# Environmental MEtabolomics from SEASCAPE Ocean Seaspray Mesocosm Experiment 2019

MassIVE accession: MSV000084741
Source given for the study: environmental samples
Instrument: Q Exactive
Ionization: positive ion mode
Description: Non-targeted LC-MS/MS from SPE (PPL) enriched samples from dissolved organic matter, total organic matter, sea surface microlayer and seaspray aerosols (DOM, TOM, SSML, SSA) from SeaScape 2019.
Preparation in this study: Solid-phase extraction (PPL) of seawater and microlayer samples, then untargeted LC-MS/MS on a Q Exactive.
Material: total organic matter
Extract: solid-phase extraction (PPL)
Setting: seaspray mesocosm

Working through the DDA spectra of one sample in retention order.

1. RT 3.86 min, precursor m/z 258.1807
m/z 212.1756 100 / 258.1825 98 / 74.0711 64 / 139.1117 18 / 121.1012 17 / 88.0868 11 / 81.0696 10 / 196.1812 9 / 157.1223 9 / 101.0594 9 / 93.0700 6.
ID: Likely formula C12H23N3O3 ([M+H]+, ion C12H24N3O3+). Estimated probability 0.72.
Fragment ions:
- m/z 81.0696 C6H9+ loss of C6H15N3O3
- m/z 88.0868 C3H10N3+ loss of C9H14O3
- m/z 93.0700 C7H9+ loss of C5H15N3O3
- m/z 101.0594 C5H9O2+ loss of C7H15N3O
- m/z 121.1012 C9H13+ loss of C3H11N3O3
- m/z 139.1117 C9H15O+ loss of C3H9N3O2
- m/z 157.1223 C9H17O2+ loss of C3H7N3O
- m/z 196.1812 C11H22N3+ loss of CH2O3
- m/z 212.1756 C11H22N3O+ loss of CH2O2
- m/z 258.1825 C12H24N3O3+ precursor

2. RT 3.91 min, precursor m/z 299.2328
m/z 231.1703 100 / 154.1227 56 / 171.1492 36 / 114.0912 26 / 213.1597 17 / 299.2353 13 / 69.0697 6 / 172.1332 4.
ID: Likely formula C16H30N2O3 ([M+H]+, ion C16H31N2O3+). Estimated probability 0.73.
Fragment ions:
- m/z 69.0697 C5H9+
- m/z 114.0912 C6H12NO+ loss of C10H19NO2
- m/z 154.1227 C9H16NO+ loss of C7H15NO2
- m/z 171.1492 C9H19N2O+ loss of C7H12O2
- m/z 172.1332 C9H18NO2+ loss of C7H13NO
- m/z 213.1597 C11H21N2O2+ loss of C5H10O
- m/z 231.1703 C11H23N2O3+ loss of C5H8
- m/z 299.2353 C16H31N2O3+ precursor

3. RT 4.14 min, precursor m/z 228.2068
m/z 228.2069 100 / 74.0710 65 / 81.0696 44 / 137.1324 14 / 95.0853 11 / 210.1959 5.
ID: Likely formula C12H25N3O ([M+H]+, ion C12H26N3O+). Estimated probability 0.88.
Fragment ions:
- m/z 81.0696 C6H9+ loss of C6H17N3O
- m/z 95.0853 C7H11+ loss of C5H15N3O
- m/z 137.1324 C10H17+ loss of C2H9N3O
- m/z 210.1959 C12H24N3+ loss of H2O
- m/z 228.2069 C12H26N3O+ precursor

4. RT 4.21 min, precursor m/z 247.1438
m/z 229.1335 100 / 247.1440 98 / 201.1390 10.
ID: The ion is C14H19N2O2+. Estimated probability 1.00.
Fragment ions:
- m/z 201.1390 C13H17N2+ loss of CH2O2
- m/z 229.1335 C14H17N2O+ loss of H2O
- m/z 247.1440 C14H19N2O2+ precursor

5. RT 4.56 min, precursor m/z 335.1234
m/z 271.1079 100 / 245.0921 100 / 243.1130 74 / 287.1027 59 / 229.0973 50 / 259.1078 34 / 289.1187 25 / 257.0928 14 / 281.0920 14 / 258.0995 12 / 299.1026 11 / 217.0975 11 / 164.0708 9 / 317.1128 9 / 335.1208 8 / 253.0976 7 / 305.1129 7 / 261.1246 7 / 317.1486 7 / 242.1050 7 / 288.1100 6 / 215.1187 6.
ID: Likely formula C16H18N2O6 ([M+H]+, ion C16H19N2O6+). Estimated probability 0.83.
Fragment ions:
- m/z 164.0708 C9H10NO2+ loss of C7H9NO4
- m/z 215.1187 C13H15N2O+ loss of C3H4O5
- m/z 217.0975 C12H13N2O2+ loss of C4H6O4
- m/z 229.0973 C13H13N2O2+ loss of C3H6O4
- m/z 243.1130 C14H15N2O2+ loss of C2H4O4
- m/z 245.0921 C13H13N2O3+ loss of C3H6O3
- m/z 253.0976 C15H13N2O2+ loss of CH6O4
- m/z 257.0928 C14H13N2O3+ loss of C2H6O3
- m/z 258.0995 C14H14N2O3+•
- m/z 259.1078 C14H15N2O3+ loss of C2H4O3
- m/z 271.1079 C15H15N2O3+ loss of CH2O2 + H2O
- m/z 281.0920 C16H13N2O3+ loss of 3 H2O
- m/z 287.1027 C15H15N2O4+ loss of CH4O2
- m/z 289.1187 C15H17N2O4+ loss of CH2O2
- m/z 299.1026 C16H15N2O4+ loss of 2 H2O
- m/z 305.1129 C15H17N2O5+ loss of CH2O
- m/z 317.1128 C16H17N2O5+ loss of H2O
- m/z 335.1208 C16H19N2O6+ precursor

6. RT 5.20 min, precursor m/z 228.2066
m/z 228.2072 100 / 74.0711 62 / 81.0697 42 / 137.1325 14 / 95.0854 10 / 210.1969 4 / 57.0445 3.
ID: Likely formula C12H25N3O ([M+H]+, ion C12H26N3O+). Estimated probability 0.89.
Fragment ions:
- m/z 57.0445 C2H5N2+ loss of C10H21NO
- m/z 81.0697 C6H9+ loss of C6H17N3O
- m/z 95.0854 C7H11+ loss of C5H15N3O
- m/z 137.1325 C10H17+ loss of C2H9N3O
- m/z 210.1969 C12H24N3+ loss of H2O
- m/z 228.2072 C12H26N3O+ precursor

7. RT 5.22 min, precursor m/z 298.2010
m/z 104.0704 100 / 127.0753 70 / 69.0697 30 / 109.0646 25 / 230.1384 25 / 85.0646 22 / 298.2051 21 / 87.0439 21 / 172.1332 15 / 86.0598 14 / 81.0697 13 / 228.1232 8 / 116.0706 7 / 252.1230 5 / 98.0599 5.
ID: The ion is C16H28NO4+. Estimated probability 0.99.
Fragment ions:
- m/z 69.0697 C5H9+
- m/z 81.0697 C6H9+
- m/z 85.0646 C5H9O+
- m/z 86.0598 C4H8NO+
- m/z 87.0439 C4H7O2+
- m/z 98.0599 C5H8NO+
- m/z 104.0704 C4H10NO2+ loss of C12H18O2
- m/z 109.0646 C7H9O+ loss of C9H19NO3
- m/z 116.0706 C5H10NO2+ loss of C11H18O2
- m/z 127.0753 C7H11O2+ loss of C9H17NO2
- m/z 172.1332 C9H18NO2+ loss of C7H10O2
- m/z 228.1232 C11H18NO4+ loss of C5H10
- m/z 230.1384 C11H20NO4+ loss of C5H8

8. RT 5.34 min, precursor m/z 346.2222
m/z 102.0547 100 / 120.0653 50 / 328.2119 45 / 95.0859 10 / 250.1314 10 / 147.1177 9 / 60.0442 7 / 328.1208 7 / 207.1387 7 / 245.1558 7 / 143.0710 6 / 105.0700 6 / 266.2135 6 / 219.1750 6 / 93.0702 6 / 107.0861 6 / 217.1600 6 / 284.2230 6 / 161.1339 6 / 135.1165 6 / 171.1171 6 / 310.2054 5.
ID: Likely formula C17H31NO6 ([M+H]+, ion C17H32NO6+). Estimated probability 0.75.
Fragment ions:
- m/z 60.0442 C2H6NO+
- m/z 93.0702 C7H9+
- m/z 95.0859 C7H11+
- m/z 102.0547 C4H8NO2+
- m/z 105.0700 C8H9+
- m/z 107.0861 C8H11+
- m/z 120.0653 C4H10NO3+
- m/z 135.1165 C10H15+
- m/z 143.0710 C7H11O3+
- m/z 147.1177 C11H15+ loss of C6H17NO6
- m/z 171.1171 C13H15+ loss of C4H17NO6
- m/z 219.1750 C15H23O+ loss of C2H9NO5
- m/z 328.2119 C17H30NO5+ loss of H2O

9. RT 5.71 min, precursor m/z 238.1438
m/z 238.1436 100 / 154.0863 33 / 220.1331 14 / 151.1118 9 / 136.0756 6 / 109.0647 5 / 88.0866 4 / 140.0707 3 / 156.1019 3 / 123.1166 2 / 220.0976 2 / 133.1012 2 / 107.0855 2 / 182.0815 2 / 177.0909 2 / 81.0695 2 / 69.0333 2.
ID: Likely formula C13H19NO3 ([M+H]+, ion C13H20NO3+). Estimated probability 0.85.
Fragment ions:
- m/z 69.0333 C4H5O+ loss of C9H15NO2
- m/z 81.0695 C6H9+ loss of C7H11NO3
- m/z 107.0855 C8H11+ loss of C5H9NO3
- m/z 109.0647 C7H9O+ loss of C6H11NO2
- m/z 123.1166 C9H15+ loss of C4H5NO3
- m/z 133.1012 C10H13+ loss of C3H7NO3
- m/z 136.0756 C8H10NO+ loss of C5H10O2
- m/z 140.0707 C7H10NO2+ loss of C6H10O
- m/z 151.1118 C10H15O+ loss of C3H5NO2
- m/z 154.0863 C8H12NO2+ loss of C5H8O
- m/z 156.1019 C8H14NO2+ loss of C5H6O
- m/z 177.0909 C11H13O2+ loss of C2H7NO
- m/z 182.0815 C9H12NO3+ loss of C4H8
- m/z 220.1331 C13H18NO2+ loss of H2O
- m/z 238.1436 C13H20NO3+ precursor

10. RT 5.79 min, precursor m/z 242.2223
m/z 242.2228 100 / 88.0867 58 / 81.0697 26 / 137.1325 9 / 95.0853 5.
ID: Tentative composition C13H28N3O+. Estimated probability 0.78.
Fragment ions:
- m/z 81.0697 C6H9+ loss of C7H19N3O
- m/z 88.0867 C3H10N3+ loss of C10H18O
- m/z 95.0853 C7H11+ loss of C6H17N3O
- m/z 137.1325 C10H17+ loss of C3H11N3O
- m/z 242.2228 C13H28N3O+ precursor

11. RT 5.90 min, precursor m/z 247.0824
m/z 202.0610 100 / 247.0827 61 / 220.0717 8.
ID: Likely formula C11H10N4O3 ([M+H]+, ion C11H11N4O3+). Estimated probability 0.88.
Fragment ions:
- m/z 202.0610 C10H8N3O2+ loss of CH3NO
- m/z 220.0717 C10H10N3O3+ loss of HCN
- m/z 247.0827 C11H11N4O3+ precursor

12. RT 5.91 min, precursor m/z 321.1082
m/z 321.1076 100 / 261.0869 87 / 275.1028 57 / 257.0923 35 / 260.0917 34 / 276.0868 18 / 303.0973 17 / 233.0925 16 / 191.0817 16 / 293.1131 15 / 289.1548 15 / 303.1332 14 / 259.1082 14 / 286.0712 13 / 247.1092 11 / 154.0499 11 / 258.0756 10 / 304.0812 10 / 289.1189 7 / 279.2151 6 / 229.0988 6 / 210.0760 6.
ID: The ion is C15H17N2O6+. Estimated probability 0.98.
Fragment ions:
- m/z 154.0499 C7H8NO3+ loss of C8H9NO3
- m/z 191.0817 C10H11N2O2+ loss of C5H6O4
- m/z 210.0760 C10H12NO4+ loss of C5H5NO2
- m/z 233.0925 C12H13N2O3+ loss of C3H4O3
- m/z 257.0923 C14H13N2O3+ loss of CH2O2 + H2O
- m/z 258.0756 C14H12NO4+ loss of CH5NO2
- m/z 259.1082 C14H15N2O3+ loss of CH2O3
- m/z 260.0917 C14H14NO4+ loss of CH3NO2
- m/z 261.0869 C13H13N2O4+ loss of C2H4O2
- m/z 275.1028 C14H15N2O4+ loss of CH2O2
- m/z 276.0868 C14H14NO5+ loss of CH3NO
- m/z 286.0712 C15H12NO5+ loss of H2O + NH3
- m/z 293.1131 C14H17N2O5+ loss of CO
- m/z 303.0973 C15H15N2O5+ loss of H2O
- m/z 304.0812 C15H14NO6+ loss of NH3
- m/z 321.1076 C15H17N2O6+ precursor
